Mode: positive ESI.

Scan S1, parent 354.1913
VERY STRONG: [277.107 [C15H17O5+ (C3H11NO lost)]	319.154 [C18H23O5+ (H2O + NH3 lost)]	337.128	337.165 [C18H25O6+ (NH3 lost)]]
STRONG: [117.055 [C5H9O3+]	231.138 [C15H19O2+ (C3H9NO4 lost)]	245.154 [C16H21O2+ (C2H7NO4 lost)]	259.133 [C16H19O3+ (C2H9NO3 lost)]	273.149 [C17H21O3+ (CH7NO3 lost)]	277.143 [C16H21O4+ (C2H7NO2 lost)]	291.159 [C17H23O4+ (CH5NO2 lost)]	301.144 [C18H21O4+ (2 H2O + NH3 lost)]	309.134 [C16H21O6+ (C2H7N lost)]	323.113]
Call: Likely formula C18H24O6 ([M+NH4]+, ion C18H28NO6+). Retention 394 s.

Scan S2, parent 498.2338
VERY STRONG: [385.164 [C22H25O6+ (C2H11NO4 lost)]	403.176 [C22H27O7+ (C2H9NO3 lost)]	431.171 [C23H27O8+ (CH9NO2 lost)]	445.179	463.196 [C24H31O9+ (H2O + NH3 lost)]]
STRONG: [99.044 [C5H7O2+]	109.065 [C7H9O+]	357.170 [C21H25O5+ (C3H11NO5 lost)]	399.180 [C23H27O6+ (CH9NO4 lost)]	413.156	417.195	435.206	449.182 [C23H29O9+ (CH7NO lost)]	481.211]
Call: Likely formula C24H32O10 ([M+NH4]+, ion C24H36NO10+). Retention 395 s.

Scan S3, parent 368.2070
VERY STRONG: [143.107 [C8H15O2+]	333.170 [C19H25O5+ (H2O + NH3 lost)]	351.144	351.181 [C19H27O6+ (NH3 lost)]]
STRONG: [259.170 [C17H23O2+ (C2H7NO4 lost)]	269.154 [C18H21O2+ (CH9NO4 lost)]	273.149 [C17H21O3+ (C2H9NO3 lost)]	287.128 [C17H19O4+ (C2H11NO2 lost)]	287.164 [C18H23O3+ (CH7NO3 lost)]	305.138 [C17H21O5+ (C2H9NO lost)]	305.175 [C18H25O4+ (CH5NO2 lost)]	315.159 [C19H23O4+ (2 H2O + NH3 lost)]	333.133]
MEDIUM: [273.112 [C16H17O4+ (C3H13NO2 lost)]]
Call: Likely formula C19H26O6 ([M+NH4]+, ion C19H30NO6+). Retention 394 s.

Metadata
Source given for the study: Ocean Environmental Samples
Acquired on: Q Exactive
Study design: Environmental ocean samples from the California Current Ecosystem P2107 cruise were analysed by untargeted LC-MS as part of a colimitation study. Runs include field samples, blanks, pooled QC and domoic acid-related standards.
This injection: method: Q Exactive
Study: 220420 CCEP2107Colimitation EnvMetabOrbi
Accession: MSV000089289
